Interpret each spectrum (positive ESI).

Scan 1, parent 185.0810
95.013 463 C5H3O2+ loss of C4H10O2
99.044 124 C5H7O2+ loss of C4H6O2
109.029 118 C6H5O2+ loss of C3H8O2
110.036 613
111.044 425 C6H7O2+ loss of C3H6O2
123.045 70 C7H7O2+ loss of C2H6O2
125.060 999 C7H9O2+ loss of C2H4O2
126.064 75
127.039 431 C6H7O3+ loss of C3H6O
139.039 818 C7H7O3+ loss of C2H6O
140.043 106
153.055 352 C8H9O3+ loss of CH4O
154.062 430
155.034 194 C7H7O4+ loss of C2H6
Interpretation: Ion formula C9H13O4+; adduct and structure open. Likely class: Phenols. Confidence 1.00. RT 3.2 min.

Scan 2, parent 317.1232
152.047 187
166.062 149
167.070 431 C9H11O3+
170.058 134
178.062 369
179.034 225
181.086 173 C10H13O3+
182.058 926
194.057 999
195.063 153
197.081 655 C10H13O4+
209.081 284 C11H13O4+
235.096 141 C13H15O4+ loss of CH6O4
263.091 155 C14H15O5+ loss of 3 H2O
Interpretation: C14H21O8+; most likely C14H20O8 as [M+H]+. No structure assigned. Confidence 0.95. RT 3.2 min.

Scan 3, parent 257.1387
103.054 37
105.070 240 C8H9+
107.050 34
122.037 54
133.065 284 C9H9O+
134.067 28
135.043 28
137.060 999 C8H9O2+
138.063 99
159.079 23
163.075 45 C10H11O2+ loss of C3H10O3
165.091 69 C10H13O2+ loss of C3H8O3
175.075 32
177.091 25
Interpretation: C13H21O5+; most likely C13H20O5 as [M+H]+. No structure assigned. Confidence 0.98. RT 3.2 min.
Possible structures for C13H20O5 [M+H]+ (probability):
2-[4-(3-Hydroxypropyl)-2-methoxyphenoxy]-1,3-propanediol, COc1cc(CCCO)ccc1OC(CO)CO (0.50)
not listed (0.50)

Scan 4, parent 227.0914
85.028 38
108.020 39
110.037 72
123.009 35
123.043 34
125.023 75 C6H5O3+
125.061 46 C7H9O2+
138.031 100
140.047 360
153.055 186 C8H9O3+ loss of C3H6O2
167.069 35
179.071 39
181.050 999 C9H9O4+ loss of C2H6O
182.053 80
Interpretation: C11H15O5+; most likely C11H14O5 as [M+H]+. No structure assigned. Likely class: Organooxygen compounds. Confidence 0.97. RT 3.3 min.
Possible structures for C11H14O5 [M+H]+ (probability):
COc1cc(C(=O)CCO)cc(OC)c1O (0.49)
3-hydroxy-1-(3-hydroxy-4,5-dimethoxyphenyl)propan-1-one, COc1cc(C(=O)CCO)cc(O)c1OC (0.04)
not listed (0.47)

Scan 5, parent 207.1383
67.054 154 C5H7+
91.055 248 C7H7+
93.070 159 C7H9+
95.086 999 C7H11+
105.070 215 C8H9+
107.086 148 C8H11+
109.065 104 C7H9O+ loss of C6H10O
119.086 259 C9H11+ loss of C4H8O2
121.102 132 C9H13+ loss of C4H6O2
123.081 148 C8H11O+ loss of C5H8O
131.085 145 C10H11+ loss of C3H8O2
133.101 116 C10H13+ loss of C3H6O2
149.096 372 C10H13O+ loss of C3H6O
159.081 129 C11H11O+ loss of C2H8O
Interpretation: Ion formula C13H19O2+; adduct and structure open. Confidence 1.00. RT 3.3 min.

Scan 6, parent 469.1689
139.040 90 C7H7O3+
155.069 89 C6H12NaO3+
162.037 134
181.050 120 C9H9O4+
185.042 194 C6H10NaO5+
203.052 89
232.071 344
234.087 573
235.092 115
259.079 227 C9H16NaO7+
283.152 151 C13H24NaO5+
440.165 93
441.175 171 C19H30NaO10+ loss of CO
469.167 999 C20H30NaO11+ precursor
Interpretation: C20H30NaO11+; most likely C20H30O11 as [M+Na]+. No structure assigned. Confidence 0.90. RT 3.4 min.
Possible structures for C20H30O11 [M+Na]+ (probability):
COc1cc(C=CCO)cc(OC)c1OC(CO)COC1OC(CO)C(O)C(O)C1O (0.41)
not listed (0.59)

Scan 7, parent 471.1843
113.021 23 C3H6NaO3+
185.043 62 C6H10NaO5+
201.036 35 C6H10NaO6+
202.045 25
219.063 33 C10H12NaO4+
234.086 376
235.092 97
259.079 83 C9H16NaO7+
265.140 25 C13H22NaO4+
277.106 37 C13H18NaO5+
283.152 60 C13H24NaO5+
441.172 76 C19H30NaO10+ loss of CH2O
469.236 40
471.184 999 C20H32NaO11+ precursor
Interpretation: C20H32NaO11+; most likely C20H32O11 as [M+Na]+. No structure assigned. Confidence 0.97. RT 3.4 min.
Possible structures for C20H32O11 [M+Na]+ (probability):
COc1cc(CCCO)cc(OC)c1OC(CO)COC1OC(CO)C(O)C(O)C1O (in silico) (0.16)
COc1cc(OC(CO)COC2OC(CO)C(O)C(O)C2O)c(OC)cc1CCCO (0.08)
not listed (0.76)

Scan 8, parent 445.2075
111.044 114 C6H7O2+
147.081 96 C10H11O+
159.081 97 C11H11O+
159.117 164 C12H15+
175.075 188 C11H11O2+
187.112 151 C13H15O+
193.086 306 C11H13O3+
199.113 108 C14H15O+
211.112 101 C15H15O+
217.122 97 C14H17O2+
229.123 132 C15H17O2+
247.133 207 C15H19O3+
265.144 999 C15H21O4+
266.148 157
Interpretation: [M+H]+ of C21H32O10; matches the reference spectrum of CC(C=CC1(O)C2(C)COC1(C)CC(OC1OC(CO)C(O)C(O)C1O)C2)=CC(=O)O. Isomers are not excluded. Class: Prenol lipids. RT 3.5 min.

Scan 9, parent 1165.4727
249.113 999 C14H17O4+
250.116 154
251.126 50
267.123 245 C14H19O5+
268.127 39
Interpretation: Ion formula C56H77O26+; adduct and structure open. Likely class: Lignan glycosides. Confidence 1.00. RT 3.7 min.
Possible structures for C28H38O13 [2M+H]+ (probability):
Lyoniresinol 9'-glucoside, COc1cc(C2c3c(cc(OC)c(O)c3OC)CC(CO)C2COC2OC(CO)C(O)C(O)C2O)cc(OC)c1O (0.30)
Lyoniresinol 9-glucoside, COc1cc(C2c3c(cc(OC)c(O)c3OC)CC(COC3OC(CO)C(O)C(O)C3O)C2CO)cc(OC)c1O (0.12)
COc1cc(C2c3c(cc(OC)c(OC)c3O)CC(COC3OC(CO)C(O)C(O)C3O)C2CO)cc(O)c1OC (0.03)
not listed (0.55)

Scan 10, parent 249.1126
128.062 480
129.070 978 C10H9+
131.086 571 C10H11+
141.070 634 C11H9+
142.077 380
144.057 570
157.065 700 C11H9O+ loss of C3H8O3
159.081 999 C11H11O+ loss of C3H6O3
170.073 559
171.080 346 C12H11O+ loss of C2H6O3
187.075 454 C12H11O2+ loss of C2H6O2
203.070 516 C12H11O3+ loss of C2H6O
204.078 581
249.113 372 C14H17O4+ precursor
Interpretation: Ion formula C14H17O4+; adduct and structure open. Confidence 1.00. Possibly an in-source product of scan 9. RT 3.7 min.

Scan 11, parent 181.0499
65.041 110
82.042 249
91.054 114 C7H7+ loss of C2H2O4
95.013 136 C5H3O2+ loss of C4H6O2
95.087 129
97.064 139 C6H9O+ loss of C3O3
108.020 789
110.036 464
123.008 999
124.012 121
137.024 250 C7H5O3+ loss of C2H4O
138.031 337
153.055 223 C8H9O3+ loss of CO
181.050 217 C9H9O4+ precursor
Interpretation: Ion formula C9H9O4+; adduct and structure open. Likely class: Benzene and substituted derivatives. Confidence 1.00. RT 3.9 min.

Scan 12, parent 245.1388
79.054 309 C6H7+
81.070 293 C6H9+
83.086 466 C6H11+
95.085 174 C7H11+
97.102 999 C7H13+
107.086 512 C8H11+
115.055 170 C9H7+
125.097 751
129.069 293 C10H9+
131.086 203 C10H11+
135.080 187 C9H11O+
159.081 170 C11H11O+ loss of CH10O4
171.101 321 C9H15O3+ loss of C3H6O2
203.073 180
Interpretation: Ion formula C12H21O5+; adduct and structure open. Confidence 0.99. RT 3.9 min.

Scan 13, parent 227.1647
81.070 198 C6H9+
93.070 311 C7H9+
95.086 341 C7H11+
97.065 243 C6H9O+
105.070 321 C8H9+
107.086 426 C8H11+
109.101 999 C8H13+
119.086 226 C9H11+
121.102 218 C9H13+
123.081 674 C8H11O+
125.096 191
133.101 363 C10H13+ loss of C3H10O3
149.133 218 C11H17+ loss of C2H6O3
151.112 701 C10H15O+ loss of C3H8O2
Interpretation: C13H23O3+; most likely C13H22O3 as [M+H]+. No structure assigned. Confidence 0.88. RT 4.0 min.
Possible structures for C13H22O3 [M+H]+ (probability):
6,6-dimethyl-2,5,10-undecanetrione, CC(=O)CCCC(C)(C)C(=O)CCC(C)=O (0.19)
not listed (0.81)

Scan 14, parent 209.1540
91.055 851 C7H7+
93.070 439 C7H9+
105.070 614 C8H9+
107.085 433 C8H11+
109.064 357 C7H9O+
117.070 282
119.085 357 C9H11+ loss of C4H10O2
121.103 412 C9H13+ loss of C4H8O2
122.074 485
123.081 322 C8H11O+ loss of C5H10O
133.101 755 C10H13+ loss of C3H8O2
135.082 386 C9H11O+ loss of C4H10O
137.097 999 C9H13O+ loss of C4H8O
165.127 607 C11H17O+ loss of C2H4O
Interpretation: Ion formula C13H21O2+; adduct and structure open. Confidence 1.00. RT 4.0 min.

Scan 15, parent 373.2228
107.086 135 C8H11+
109.065 58
121.101 153 C9H13+
133.101 999 C10H13+
134.105 112
135.081 233 C9H11O+
137.096 909 C9H13O+
138.100 80
149.133 264 C11H17+
151.112 90 C10H15O+
165.128 216
173.133 99 C13H17+
191.144 244 C13H19O+
209.154 226 C13H21O2+
Interpretation: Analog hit: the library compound | CC(=O)CCC1=C(C)C(OC2OC(CO)C(O)C(O)C2O)C(O)CC1(C)C | [M+H-H2O]+ | delta +2.0157 | +H2. Ion formula C19H33O7+. Treat the relationship as a lead only. RT 4.0 min.

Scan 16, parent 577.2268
167.070 10 C9H11O3+
243.084 10 C9H16NaO6+
267.159 7
291.122 38
295.155 6
307.153 104
308.156 15
321.131 8 C15H22NaO6+
347.153 12
349.162 6 C17H26NaO6+
351.181 13
445.185 19 C22H30NaO8+
575.212 13
577.227 999 C27H38NaO12+ precursor
Interpretation: C27H38NaO12+; most likely C27H38O12 as [M+Na]+. No structure assigned. Confidence 0.91. RT 4.1 min.
Possible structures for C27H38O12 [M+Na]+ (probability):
Ssioriside, COc1cc(CC(CO)C(COC2OCC(O)C(O)C2O)Cc2cc(OC)c(O)c(OC)c2)cc(OC)c1O (0.16)
not listed (0.84)

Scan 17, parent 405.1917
107.048 44
131.049 70 C9H7O+
133.064 52 C9H9O+
137.059 56 C8H9O2+
151.075 53 C9H11O2+
161.059 90
163.075 87 C10H11O2+
167.071 999 C9H11O3+
168.074 77
179.070 43 C10H11O3+
181.086 46 C10H13O3+
193.087 134 C11H13O3+
389.195 48
405.193 86 C22H29O7+ precursor
Interpretation: Ion formula C22H29O7+; adduct and structure open. Confidence 1.00. RT 4.1 min.

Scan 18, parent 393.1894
105.070 18 C8H9+
131.050 27 C9H7O+
135.081 23 C9H11O+
137.060 252 C8H9O2+
151.076 23 C9H11O2+
161.061 17 C10H9O2+
163.076 36 C10H11O2+
167.070 173 C9H11O3+
168.074 24
193.085 16 C11H13O3+
245.071 19
391.174 37
391.207 22
393.189 999 C21H29O7+ precursor
Interpretation: C21H29O7+; most likely C21H28O7 as [M+H]+. No structure assigned. Likely class: Dibenzylbutane lignans. Confidence 0.94. RT 4.1 min.
Possible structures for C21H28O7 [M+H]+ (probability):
COc1cc(CC(CO)C(CO)Cc2cc(OC)c(O)c(OC)c2)ccc1O (0.44)
not listed (0.56)

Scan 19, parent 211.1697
81.070 406 C6H9+
91.054 227 C7H7+
95.086 430 C7H11+
105.071 242 C8H9+
107.086 363 C8H11+
109.065 242 C7H9O+
109.101 999 C8H13+
119.086 250
121.101 138 C9H13+ loss of C4H10O2
123.081 411 C8H11O+ loss of C5H12O
133.101 372 C10H13+ loss of C3H10O2
135.117 402 C10H15+ loss of C3H8O2
137.096 234 C9H13O+ loss of C4H10O
151.112 400 C10H15O+ loss of C3H8O
Interpretation: C13H23O2+; most likely C13H22O2 as [M+H]+. No structure assigned. Confidence 0.93. RT 4.1 min.

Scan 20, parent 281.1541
98.976 135
105.070 86 C8H9+
107.049 999 C7H7O+
108.052 67
121.065 53 C8H9O+
133.065 545 C9H9O+
134.068 40
145.065 113 C10H9O+
147.081 291 C10H11O+
158.996 74
161.096 88 C11H13O+
187.113 109 C13H15O+ loss of C6H6O
189.022 58
207.033 60
Interpretation: Ion formula C19H21O2+; adduct and structure open. Confidence 0.99. RT 4.2 min.

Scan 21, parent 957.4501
107.049 767 C7H7O+
108.053 47
121.064 38
133.065 187 C9H9O+
147.081 118 C10H11O+
161.096 92 C11H13O+
187.112 455 C13H15O+
188.116 55
281.154 999 C19H21O2+
282.158 236
299.165 280 C19H23O3+
300.168 51
317.175 219 C19H25O4+
318.178 37
Interpretation: Ion formula C50H69O18+; adduct and structure open. Confidence 0.93. RT 4.2 min.
Possible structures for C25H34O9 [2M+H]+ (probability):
OCC1OC(OC(CCc2ccc(O)cc2)CC(O)CCc2ccc(O)cc2)C(O)C(O)C1O (0.30)
not listed (0.70)

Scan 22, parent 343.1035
107.049 40
123.045 47 C7H7O2+
125.060 50 C7H9O2+
125.097 54
135.082 46 C9H11O+
140.046 160
153.055 99 C8H9O3+
153.090 38
155.072 43 C8H11O3+
181.050 999 C9H9O4+
182.053 111
249.196 93
341.196 69
341.245 65
Interpretation: Ion formula C15H19O9+; adduct and structure open. Confidence 0.98. RT 4.3 min.

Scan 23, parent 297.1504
105.070 267 C8H9+
131.050 255 C9H7O+
132.056 272
133.066 325 C9H9O+
133.101 500 C10H13+
135.079 260
151.040 469 C8H7O3+
199.075 673 C13H11O2+ loss of C6H10O
211.076 999 C14H11O2+ loss of C5H10O
219.083 386 C16H11O+ loss of C3H10O2
223.076 619 C15H11O2+ loss of C4H10O
237.092 641 C16H13O2+ loss of C3H8O
279.139 352 C19H19O2+ loss of H2O
295.149 390
Interpretation: Tentative composition C19H21O3+. Confidence 0.84. RT 4.4 min.

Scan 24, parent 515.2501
107.086 144 C8H11+
109.101 115 C8H13+
127.039 195
133.102 584 C10H13+
135.081 108 C9H11O+
135.117 118 C10H15+
137.097 452 C9H13O+
145.050 152 C6H9O4+
149.133 150 C11H17+
151.112 253 C10H15O+
173.133 119 C13H17+
191.143 999 C13H19O+
192.148 125
209.154 206 C13H21O2+
Interpretation: Level 3: related to the [M+H]+ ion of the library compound, CC1=C(C=CC(C)OC2OC(CO)C(O)C(O)C2OC2OCC(O)(CO)C2O)C(C)(C)CC(=O)C1, with +C (+12.0000 Da). That gives C25H38O11 ([M+H]+). The formula is firmer than the structure. RT 4.5 min.

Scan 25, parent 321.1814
83.086 167 C6H11+
108.081 823 C7H10N+
109.085 63
126.092 305 C7H12NO+
134.097 68 C9H12N+
136.076 808 C8H10NO+
150.092 999 C9H12NO+
151.095 81
168.102 830 C9H14NO2+
178.087 387 C10H12NO2+
196.097 244 C10H14NO3+
233.165 101 C14H21N2O+ loss of C3H4O3
261.160 69 C15H21N2O2+ loss of C2H4O2
275.177 80 C16H23N2O2+ loss of CH2O2
Interpretation: C17H25N2O4+; most likely C17H24N2O4 as [M+H]+. No structure assigned. Confidence 0.91. RT 4.5 min.

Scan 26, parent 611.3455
167.070 50
301.155 135
329.152 49 C18H21N2O4+
343.167 192 C19H23N2O4+
344.174 381
345.179 100
468.251 999 C26H34N3O5+
469.254 336
470.257 61
593.335 614 C33H45N4O6+ loss of H2O
594.336 231
595.341 54
609.324 74
611.342 123 C33H47N4O7+ precursor
Interpretation: C33H47N4O7+; most likely C33H46N4O7 as [M+H]+. No structure assigned. Likely class: Tetrapyrroles and derivatives. Confidence 0.98. RT 4.5 min.
Possible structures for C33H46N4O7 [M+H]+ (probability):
CCC1C(C=C2NC(Cc3[nH]c(CC4NC(=O)C(C(C)O)=C4C)c(C)c3CCC(=O)O)=C(CCC(=O)O)C2C)NC(=O)C1C (0.06)
CC=C1C(O)NC(Cc2[nH]c(C=c3[nH]c(=C(O)C4NC(=O)C(C)C4CC)c(C)c3CCC(=O)O)c(CCC(=O)O)c2C)C1C (0.06)
not listed (0.88)

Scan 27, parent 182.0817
72.082 76
77.038 85 C6H5+
91.054 200 C7H7+ loss of C2H5NO3
93.071 96 C7H9+ loss of C2H3NO3
95.048 104 C6H7O+ loss of C3H5NO2
95.084 82
97.970 72
105.043 106
108.080 67 C7H10N+ loss of C2H2O3
126.054 61 C6H8NO2+ loss of C3H4O
136.076 999 C8H10NO+ loss of CH2O2
138.033 81
139.006 68
171.034 84
Interpretation: C9H12NO3+; most likely C9H11NO3 as [M+H]+. No structure assigned. Likely class: Carboxylic acids and derivatives. Confidence 0.89. RT 4.6 min.
Possible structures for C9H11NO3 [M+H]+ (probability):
Tyrosine, NC(Cc1ccc(O)cc1)C(=O)O (0.26)
3-Hydroxyphenylalanine, NC(Cc1cccc(O)c1)C(=O)O (0.06)
3-oxo-1,2,3a,4,7,7a-hexahydroisoindole-1-carboxylic acid, O=C1NC(C(=O)O)C2CC=CCC12 (0.04)
not listed (0.64)

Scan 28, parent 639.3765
301.157 113 C17H21N2O3+
335.184 81
343.166 133
344.175 334
345.179 78
466.237 76 C26H32N3O5+
467.240 67
468.252 999 C26H34N3O5+
469.254 331
593.335 760 C33H45N4O6+ loss of C2H6O
594.338 284
595.341 60
637.356 86
637.386 99
Interpretation: C35H51N4O7+; most likely C35H50N4O7 as [M+H]+. No structure assigned. Likely class: Tetrapyrroles and derivatives. Confidence 0.92. RT 4.8 min.

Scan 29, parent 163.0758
77.039 242 C6H5+ loss of C4H6O2
78.043 29
79.055 25
95.050 162 C6H7O+ loss of C4H4O
103.054 20
105.034 999 C7H5O+ loss of C3H6O
106.037 98
163.075 35 C10H11O2+ precursor
Interpretation: Ion formula C10H11O2+; adduct and structure open. Confidence 1.00. RT 5.1 min.

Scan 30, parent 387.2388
83.086 204 C6H11+
95.086 219 C7H11+
97.102 657 C7H13+
107.086 351 C8H11+
125.097 999
135.082 144 C9H11O+
153.090 227
171.103 437 C9H15O3+
189.114 223 C9H17O4+
227.060 273
227.129 193 C12H19O4+
245.070 278
301.094 156
387.237 234 C20H35O7+ precursor
Interpretation: Ion formula C20H35O7+; adduct and structure open. Confidence 0.94. RT 5.3 min.

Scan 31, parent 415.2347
79.054 76 C6H7+
83.086 185 C6H11+
93.071 61 C7H9+
97.102 675 C7H13+
107.086 265 C8H11+
125.097 999
126.100 113
135.081 102 C9H11O+
143.108 84 C8H15O2+
153.091 103 C9H13O2+
171.102 584 C9H15O3+
189.112 246 C9H17O4+
227.129 384 C12H19O4+
415.234 337 C21H35O8+ precursor
Interpretation: Ion formula C21H35O8+; adduct and structure open. Confidence 0.96. RT 5.4 min.

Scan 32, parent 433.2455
83.086 77 C6H11+
97.102 313 C7H13+
107.086 108 C8H11+
125.097 777
143.108 76 C8H15O2+
153.092 112 C9H13O2+
171.102 731 C9H15O3+
189.113 395 C9H17O4+
227.129 999 C12H19O4+
228.133 120
245.140 929 C12H21O5+
246.143 119
397.224 114 C21H33O7+ loss of 2 H2O
415.234 134 C21H35O8+ loss of H2O
Interpretation: Tentative composition C21H37O9+. RT 5.4 min.

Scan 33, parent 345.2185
146.061 334 C9H8NO+
147.058 201
153.129 100 C10H17O+
161.070 173 C9H9N2O+
170.061 121 C11H8NO+
184.077 180 C12H10NO+
185.074 77
206.072 105
219.076 154 C11H11N2O3+
261.184 80
284.204 442 C19H26NO+ loss of CH3NO2
285.200 999 C18H25N2O+ loss of C2H4O2
286.199 120
299.216 76 C19H27N2O+ loss of CH2O2
Interpretation: C20H29N2O3+; most likely C20H28N2O3 as [M+H]+. No structure assigned. Confidence 0.82. RT 5.9 min.

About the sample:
Organism: Homo sapiens
Instrument: maXis
Preparation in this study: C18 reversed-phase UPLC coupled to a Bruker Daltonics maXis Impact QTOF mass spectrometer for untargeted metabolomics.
This injection: method: C18 RP-UPLC, Bruker maXis Impact
Data set: ONR Fecal match - ONR Plasma match
